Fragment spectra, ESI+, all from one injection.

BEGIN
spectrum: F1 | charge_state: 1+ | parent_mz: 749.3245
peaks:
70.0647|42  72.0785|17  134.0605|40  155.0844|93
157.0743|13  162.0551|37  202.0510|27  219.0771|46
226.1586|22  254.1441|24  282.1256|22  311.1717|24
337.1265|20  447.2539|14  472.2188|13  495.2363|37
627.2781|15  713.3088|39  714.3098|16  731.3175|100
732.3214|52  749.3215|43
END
Ion C36H45N8O10+, likely [M+H]+ of C36H44N8O10; structure open. Class: Carboxylic acids and derivatives. tR 2.4 min.
Possible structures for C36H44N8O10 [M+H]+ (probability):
0.13 CC(C)C1NC(=O)CNC(=O)C2CCCN2C(=O)C(C(O)c2c[nH]c3ccccc23)NC(=O)CNC(=O)C(C(O)c2ccc(O)cc2)NC(=O)CNC1=O (in silico)
0.87 other

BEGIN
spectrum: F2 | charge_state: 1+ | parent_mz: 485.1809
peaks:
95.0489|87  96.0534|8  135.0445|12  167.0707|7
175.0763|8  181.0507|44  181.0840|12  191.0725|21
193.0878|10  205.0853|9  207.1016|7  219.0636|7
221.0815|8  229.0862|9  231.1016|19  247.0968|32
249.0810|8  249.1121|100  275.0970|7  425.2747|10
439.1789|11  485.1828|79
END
The ion is C26H29O9+. tR 2.7 min.

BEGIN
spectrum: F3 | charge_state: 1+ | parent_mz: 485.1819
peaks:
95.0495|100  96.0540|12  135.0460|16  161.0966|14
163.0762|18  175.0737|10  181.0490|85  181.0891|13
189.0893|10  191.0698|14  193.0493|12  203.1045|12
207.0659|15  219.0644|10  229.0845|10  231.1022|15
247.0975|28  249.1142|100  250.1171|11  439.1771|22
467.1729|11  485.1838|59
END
The ion is C26H29O9+. tR 2.7 min.

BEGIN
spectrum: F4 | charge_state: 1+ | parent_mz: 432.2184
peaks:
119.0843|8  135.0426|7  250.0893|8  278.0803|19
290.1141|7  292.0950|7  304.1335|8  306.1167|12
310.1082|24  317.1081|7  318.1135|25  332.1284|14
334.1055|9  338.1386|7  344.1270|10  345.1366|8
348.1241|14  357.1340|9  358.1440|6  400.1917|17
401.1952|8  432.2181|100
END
The ion is C27H30NO4+. Class: Quinolines and derivatives. tR 3.6 min.

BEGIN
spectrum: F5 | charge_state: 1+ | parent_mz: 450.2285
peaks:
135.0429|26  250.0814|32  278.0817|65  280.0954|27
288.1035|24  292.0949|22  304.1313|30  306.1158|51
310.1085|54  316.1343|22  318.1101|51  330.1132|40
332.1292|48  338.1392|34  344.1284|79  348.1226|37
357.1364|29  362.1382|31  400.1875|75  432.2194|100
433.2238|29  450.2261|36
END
Ion C27H32NO5+, likely [M+H]+ of C27H31NO5; structure open. tR 3.6 min.
Possible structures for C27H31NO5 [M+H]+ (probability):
0.17 Yaequinolone J1, COc1ccc(C2(O)c3c(ccc4c3OC(C)(CCC=C(C)C)C=C4)NC(=O)C2OC)cc1
0.05 Pesimquinolone D, C=C(C)C1CCC(C)=CC1c1ccc2c(c1O)C(O)(c1ccc(OC)cc1)C(OC)C(=O)N2
0.78 other

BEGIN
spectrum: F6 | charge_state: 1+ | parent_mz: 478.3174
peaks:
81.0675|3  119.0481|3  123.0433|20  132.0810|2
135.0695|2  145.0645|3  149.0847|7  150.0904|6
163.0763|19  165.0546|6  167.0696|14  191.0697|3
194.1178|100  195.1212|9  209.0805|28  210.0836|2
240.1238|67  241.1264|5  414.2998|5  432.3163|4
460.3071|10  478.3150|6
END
Ion C27H44NO6+, likely [M+H]+ of C27H43NO6; structure open. tR 3.6 min.
Possible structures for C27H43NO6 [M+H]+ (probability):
0.49 CCCC(O)CC1CCC(C)CCCCC(=O)N(C)C(Cc2ccc(OCCO)cc2)C(=O)O1
0.51 other

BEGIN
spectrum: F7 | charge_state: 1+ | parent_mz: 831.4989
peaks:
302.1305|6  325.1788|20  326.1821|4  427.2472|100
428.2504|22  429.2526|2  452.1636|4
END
The ion is C48H72NaO10+. tR 3.9 min.

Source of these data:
Mass spectrometer: Maxis II HD Bruker q-TOF
Run type: standard
Study: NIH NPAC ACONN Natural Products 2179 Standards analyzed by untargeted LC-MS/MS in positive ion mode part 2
